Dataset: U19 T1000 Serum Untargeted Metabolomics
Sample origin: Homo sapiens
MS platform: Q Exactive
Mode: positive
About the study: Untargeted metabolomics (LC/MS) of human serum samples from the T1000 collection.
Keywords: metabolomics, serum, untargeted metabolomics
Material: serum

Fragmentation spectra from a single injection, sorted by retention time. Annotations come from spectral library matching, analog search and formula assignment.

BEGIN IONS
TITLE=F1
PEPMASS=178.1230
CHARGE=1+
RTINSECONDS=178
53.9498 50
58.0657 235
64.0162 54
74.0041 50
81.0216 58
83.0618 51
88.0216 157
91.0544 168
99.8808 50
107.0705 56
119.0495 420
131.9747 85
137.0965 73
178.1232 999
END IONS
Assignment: Ion formula C11H16NO+; adduct and structure open. (p = 0.99).
Candidates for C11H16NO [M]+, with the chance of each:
(2-formylphenyl)methyl-trimethylazanium, C[N+](C)(C)Cc1ccccc1C=O: 0.19
[(E)-2-(4-hydroxyphenyl)ethenyl]-trimethylazanium, C[N+](C)(C)C=Cc1ccc(O)cc1: 0.09
(3-formylphenyl)methyl-trimethylazanium, C[N+](C)(C)Cc1cccc(C=O)c1: 0.05
trimethyl(phenacyl)azanium, C[N+](C)(C)CC(=O)c1ccccc1: 0.04
other: 0.63

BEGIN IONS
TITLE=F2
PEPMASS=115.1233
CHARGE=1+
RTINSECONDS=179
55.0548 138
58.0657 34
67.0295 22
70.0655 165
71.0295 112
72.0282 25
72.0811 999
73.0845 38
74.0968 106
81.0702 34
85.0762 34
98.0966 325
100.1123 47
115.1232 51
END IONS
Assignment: Ion C6H15N2+, likely [M+H]+ of C6H14N2; structure open. (p = 0.93).
Candidates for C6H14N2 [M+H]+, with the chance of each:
2-(butylideneamino)ethanamine, CCCC=NCCN: 0.12
2,3-dimethylpiperazine, CC1NCCNC1C: 0.03
other: 0.85

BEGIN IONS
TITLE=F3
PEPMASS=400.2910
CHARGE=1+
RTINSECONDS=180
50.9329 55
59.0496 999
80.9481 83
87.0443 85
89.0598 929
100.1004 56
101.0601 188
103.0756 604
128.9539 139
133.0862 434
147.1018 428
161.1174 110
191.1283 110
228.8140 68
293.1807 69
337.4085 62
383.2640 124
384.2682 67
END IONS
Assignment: Ion C18H42NO8+, likely [M+NH4]+ of C18H38O8; structure open. (p = 0.98)

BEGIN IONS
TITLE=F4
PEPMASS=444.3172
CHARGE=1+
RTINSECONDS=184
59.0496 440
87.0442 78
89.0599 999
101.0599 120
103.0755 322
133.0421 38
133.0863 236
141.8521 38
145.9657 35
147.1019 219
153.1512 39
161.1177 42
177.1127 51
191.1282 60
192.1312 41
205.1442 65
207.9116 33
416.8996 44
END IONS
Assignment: Ion C20H46NO9+, likely [M+NH4]+ of C20H42O9; structure open. Likely class: Organooxygen compounds. (p = 0.97)

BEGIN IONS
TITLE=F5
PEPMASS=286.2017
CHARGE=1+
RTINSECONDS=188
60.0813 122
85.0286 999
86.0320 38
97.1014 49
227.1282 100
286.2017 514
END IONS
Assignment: Ion formula C15H28NO4+; adduct and structure open. Likely class: Fatty Acyls. (p = 1.00)

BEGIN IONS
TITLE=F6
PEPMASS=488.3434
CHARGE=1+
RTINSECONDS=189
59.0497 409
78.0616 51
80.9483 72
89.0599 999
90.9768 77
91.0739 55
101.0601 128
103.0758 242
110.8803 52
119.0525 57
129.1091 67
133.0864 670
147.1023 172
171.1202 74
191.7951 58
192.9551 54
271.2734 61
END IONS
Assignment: Ion C22H50NO10+, likely [M+NH4]+ of C22H46O10; structure open. Likely class: Organooxygen compounds. (p = 0.96).
Candidates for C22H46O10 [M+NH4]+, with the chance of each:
CCCOCCOCCOCCOCCOCCOCCOCCOCCOCCOC: 0.28
COCCOCCOCCOCCOCCOCCOCCOCCOCCOC(C)C: 0.11
other: 0.61

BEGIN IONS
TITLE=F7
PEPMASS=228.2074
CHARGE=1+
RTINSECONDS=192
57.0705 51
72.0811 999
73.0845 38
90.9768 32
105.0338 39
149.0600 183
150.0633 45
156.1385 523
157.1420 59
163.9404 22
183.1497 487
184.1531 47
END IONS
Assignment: Ion formula C12H26N3O+; adduct and structure open. (p = 0.92)

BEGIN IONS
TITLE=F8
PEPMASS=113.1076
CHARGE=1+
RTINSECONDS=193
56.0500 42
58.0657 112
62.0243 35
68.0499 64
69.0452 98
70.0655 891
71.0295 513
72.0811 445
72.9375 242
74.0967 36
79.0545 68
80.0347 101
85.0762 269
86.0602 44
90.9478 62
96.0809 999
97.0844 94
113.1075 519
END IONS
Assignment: Ion formula C6H13N2+; adduct and structure open. (p = 1.00)

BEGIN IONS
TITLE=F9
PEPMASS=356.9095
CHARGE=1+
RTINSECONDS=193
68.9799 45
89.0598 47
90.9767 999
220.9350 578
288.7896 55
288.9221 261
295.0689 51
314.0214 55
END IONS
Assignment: Not annotated.

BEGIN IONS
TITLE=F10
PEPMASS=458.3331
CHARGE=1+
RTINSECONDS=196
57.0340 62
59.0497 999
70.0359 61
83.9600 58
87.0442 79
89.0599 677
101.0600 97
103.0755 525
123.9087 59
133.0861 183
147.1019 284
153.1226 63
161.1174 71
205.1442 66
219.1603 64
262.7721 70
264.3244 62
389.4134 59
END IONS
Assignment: Ion C21H48NO9+, likely [M+NH4]+ of C21H44O9; structure open. Likely class: Organooxygen compounds. (p = 0.96).
Candidates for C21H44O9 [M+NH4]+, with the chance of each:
CCCCOCCOCCOCCOCCOCCOCCOCCOCCOC: 0.17
other: 0.83

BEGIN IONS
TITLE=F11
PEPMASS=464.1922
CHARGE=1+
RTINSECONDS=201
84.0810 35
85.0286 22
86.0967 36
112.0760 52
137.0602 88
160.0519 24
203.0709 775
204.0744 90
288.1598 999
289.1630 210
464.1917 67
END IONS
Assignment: Ion C23H30NO9+, likely [M+H]+ of C23H29NO9; structure open. Likely class: Organooxygen compounds. (p = 0.96).
Candidates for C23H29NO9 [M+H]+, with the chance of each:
COc1cc(C=CC=CC(=O)N2CCCCC2)ccc1OC1OC(C(=O)O)C(O)C(O)C1O (in silico): 0.21
COc1ccc(C=CC=CC(=O)N2CCCCC2)cc1OC1OC(C(=O)O)C(O)C(O)C1O (in silico): 0.03
other: 0.76

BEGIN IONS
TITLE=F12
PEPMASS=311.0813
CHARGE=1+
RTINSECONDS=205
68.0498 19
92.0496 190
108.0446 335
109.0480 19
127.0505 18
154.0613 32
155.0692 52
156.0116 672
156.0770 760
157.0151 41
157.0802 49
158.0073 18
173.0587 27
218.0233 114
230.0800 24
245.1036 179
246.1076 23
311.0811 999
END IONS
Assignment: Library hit: Sulfadimethoxine; C12H14N4O4S; [M+H]+; COc1cc(NS(=O)(=O)c2ccc(N)cc2)nc(OC)n1. The spectrum does not separate it from Sulfadoxine (COc1ncnc(NS(=O)(=O)c2ccc(N)cc2)c1OC).

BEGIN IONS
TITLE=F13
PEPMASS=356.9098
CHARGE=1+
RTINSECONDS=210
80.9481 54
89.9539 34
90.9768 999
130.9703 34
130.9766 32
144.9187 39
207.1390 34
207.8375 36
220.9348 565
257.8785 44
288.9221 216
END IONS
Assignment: Not annotated.

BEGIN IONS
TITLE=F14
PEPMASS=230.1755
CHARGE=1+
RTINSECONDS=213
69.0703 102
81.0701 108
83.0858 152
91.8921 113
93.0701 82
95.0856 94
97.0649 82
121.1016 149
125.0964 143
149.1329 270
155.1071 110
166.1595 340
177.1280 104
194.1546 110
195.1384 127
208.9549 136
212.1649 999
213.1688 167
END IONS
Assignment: Ion C12H24NO3+, likely [M+H]+ of C12H23NO3; structure open. Likely class: Fatty Acyls. (p = 0.93).
Candidates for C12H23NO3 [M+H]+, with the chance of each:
12-amino-12-oxododecanoic acid, NC(=O)CCCCCCCCCCC(=O)O (in silico): 0.21
other: 0.79

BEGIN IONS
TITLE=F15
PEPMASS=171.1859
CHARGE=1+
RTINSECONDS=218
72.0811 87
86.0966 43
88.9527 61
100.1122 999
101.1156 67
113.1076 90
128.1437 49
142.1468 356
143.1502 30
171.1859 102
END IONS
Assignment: Ion C10H23N2+, likely [M+H]+ of C10H22N2; structure open. (p = 0.89).
Candidates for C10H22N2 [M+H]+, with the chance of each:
N,N,N',N'-tetraethylethene-1,2-diamine, CCN(C=CN(CC)CC)CC: 0.17
other: 0.83

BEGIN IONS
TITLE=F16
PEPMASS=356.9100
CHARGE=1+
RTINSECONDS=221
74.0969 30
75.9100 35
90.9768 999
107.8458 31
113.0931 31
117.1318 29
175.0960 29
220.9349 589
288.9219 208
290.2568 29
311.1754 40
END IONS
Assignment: Not annotated.

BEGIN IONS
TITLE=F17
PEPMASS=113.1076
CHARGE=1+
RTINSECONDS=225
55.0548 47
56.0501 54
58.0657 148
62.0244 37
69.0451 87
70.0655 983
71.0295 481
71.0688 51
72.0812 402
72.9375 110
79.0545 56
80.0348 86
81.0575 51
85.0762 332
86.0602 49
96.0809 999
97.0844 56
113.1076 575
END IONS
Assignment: Ion formula C6H13N2+; adduct and structure open. (p = 1.00)

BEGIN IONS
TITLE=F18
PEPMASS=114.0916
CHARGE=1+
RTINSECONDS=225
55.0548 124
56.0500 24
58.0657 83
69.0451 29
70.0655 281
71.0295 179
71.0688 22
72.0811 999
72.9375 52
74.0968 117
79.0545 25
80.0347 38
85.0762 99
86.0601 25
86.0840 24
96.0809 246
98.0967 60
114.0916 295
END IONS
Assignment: Ion formula C6H12NO+; adduct and structure open. (p = 1.00)

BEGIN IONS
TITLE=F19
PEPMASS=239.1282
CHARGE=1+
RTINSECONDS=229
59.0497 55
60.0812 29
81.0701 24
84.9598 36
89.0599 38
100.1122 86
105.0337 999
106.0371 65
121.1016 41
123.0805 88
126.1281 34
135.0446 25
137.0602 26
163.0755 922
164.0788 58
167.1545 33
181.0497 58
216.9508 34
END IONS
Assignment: Ion C13H19O4+, likely [M+H]+ of C13H18O4; structure open. Likely class: Benzene and substituted derivatives. (p = 0.95).
Candidates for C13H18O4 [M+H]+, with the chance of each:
1-(1-hydroxypropan-2-yloxy)propan-2-yl benzoate, CC(CO)OCC(C)OC(=O)c1ccccc1: 0.05
3-(3-hydroxypropoxy)propyl benzoate, O=C(OCCCOCCCO)c1ccccc1: 0.04
1-(2-hydroxypropoxy)propan-2-yl benzoate, CC(O)COCC(C)OC(=O)c1ccccc1: 0.03
other: 0.88

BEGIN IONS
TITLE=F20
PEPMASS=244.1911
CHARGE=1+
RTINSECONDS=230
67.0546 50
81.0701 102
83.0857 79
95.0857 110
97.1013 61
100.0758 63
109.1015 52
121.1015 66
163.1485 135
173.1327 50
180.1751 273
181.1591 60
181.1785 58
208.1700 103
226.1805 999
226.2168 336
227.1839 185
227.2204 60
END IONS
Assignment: Ion C13H26NO3+, likely [M+H]+ of C13H25NO3; structure open. Likely class: Fatty Acyls. (p = 0.95).
Candidates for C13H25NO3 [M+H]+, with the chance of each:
13-amino-13-oxotridecanoic acid, NC(=O)CCCCCCCCCCCC(=O)O (in silico): 0.21
other: 0.79

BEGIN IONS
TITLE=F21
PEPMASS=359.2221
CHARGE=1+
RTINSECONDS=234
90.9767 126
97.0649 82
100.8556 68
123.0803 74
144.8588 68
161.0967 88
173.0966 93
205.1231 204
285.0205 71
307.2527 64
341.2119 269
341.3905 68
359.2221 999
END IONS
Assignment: Ion formula C22H31O4+; adduct and structure open. (p = 1.00).
Candidates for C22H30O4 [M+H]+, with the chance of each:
CC12CCC(=O)C=C1CCC1C2=CCC2(C)C1CCC2(O)CCC(=O)O: 0.08
CC12CCC(=O)C=C1CCC1C2C=CC2(C)C1CCC2(O)CCC(=O)O: 0.07
Canrenoic acid, CC12CCC(=O)C=C1C=CC1C2CCC2(C)C1CCC2(O)CCC(=O)O: 0.06
other: 0.79

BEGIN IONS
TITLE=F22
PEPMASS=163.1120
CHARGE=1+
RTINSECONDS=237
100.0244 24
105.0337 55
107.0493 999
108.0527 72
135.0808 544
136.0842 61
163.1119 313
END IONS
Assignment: Ion formula C11H15O+; adduct and structure open. (p = 1.00).
Candidates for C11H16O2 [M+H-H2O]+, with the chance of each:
1-(4-ethoxyphenyl)propan-1-ol, CCOc1ccc(C(O)CC)cc1: 0.18
other: 0.82

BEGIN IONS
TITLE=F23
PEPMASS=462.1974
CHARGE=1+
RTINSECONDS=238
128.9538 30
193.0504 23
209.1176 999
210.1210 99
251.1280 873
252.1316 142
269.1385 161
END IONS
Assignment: Ion C20H32NO11+, likely [M+NH4]+ of C20H28O11; structure open. (p = 0.99)

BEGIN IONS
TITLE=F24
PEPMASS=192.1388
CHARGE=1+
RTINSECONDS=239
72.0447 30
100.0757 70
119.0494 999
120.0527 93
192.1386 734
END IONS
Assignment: Level 2: DEET | C12H17NO | [M+H]+ | CCN(CC)C(=O)c1cccc(C)c1. Class: Benzenoids > Benzene and substituted derivatives.

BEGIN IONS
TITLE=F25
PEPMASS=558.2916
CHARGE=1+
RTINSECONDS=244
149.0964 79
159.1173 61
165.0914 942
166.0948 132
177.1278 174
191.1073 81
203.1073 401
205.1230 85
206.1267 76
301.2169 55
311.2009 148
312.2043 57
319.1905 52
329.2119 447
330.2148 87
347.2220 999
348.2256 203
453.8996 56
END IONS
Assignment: Ion C27H44NO11+, likely [M+NH4]+ of C27H40O11; structure open. (p = 0.96)

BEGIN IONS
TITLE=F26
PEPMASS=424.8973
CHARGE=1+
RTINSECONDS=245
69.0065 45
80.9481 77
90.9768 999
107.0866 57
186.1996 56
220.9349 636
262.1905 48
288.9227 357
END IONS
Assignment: Not annotated.

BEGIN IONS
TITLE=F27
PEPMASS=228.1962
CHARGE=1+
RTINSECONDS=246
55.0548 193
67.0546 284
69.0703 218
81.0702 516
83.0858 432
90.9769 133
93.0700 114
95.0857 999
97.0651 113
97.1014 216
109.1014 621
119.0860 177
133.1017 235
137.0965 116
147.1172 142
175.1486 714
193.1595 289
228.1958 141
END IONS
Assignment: Ion formula C13H26NO2+; adduct and structure open. Likely class: Fatty Acyls. (p = 1.00)

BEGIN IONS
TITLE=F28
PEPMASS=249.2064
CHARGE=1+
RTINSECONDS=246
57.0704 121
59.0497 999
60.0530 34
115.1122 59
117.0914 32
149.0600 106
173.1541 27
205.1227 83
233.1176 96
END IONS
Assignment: Ion C13H29O4+, likely [M+H]+ of C13H28O4; structure open. (p = 0.99).
Candidates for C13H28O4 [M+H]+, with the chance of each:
Tri(propylene glycol) butyl ether, CCCCOCC(C)OCC(C)OCC(C)O: 0.08
2-[2-(2-butoxypropoxy)propoxy]propan-1-ol, CCCCOC(C)COC(C)COC(C)CO: 0.04
3-[3-(3-butoxypropoxy)propoxy]propan-1-ol, CCCCOCCCOCCCOCCCO: 0.04
other: 0.84

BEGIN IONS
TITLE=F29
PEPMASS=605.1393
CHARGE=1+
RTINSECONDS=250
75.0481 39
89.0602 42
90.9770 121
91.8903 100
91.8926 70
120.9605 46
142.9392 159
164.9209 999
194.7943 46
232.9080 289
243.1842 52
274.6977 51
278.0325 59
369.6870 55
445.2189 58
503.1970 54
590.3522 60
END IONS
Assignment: No confident match or formula.
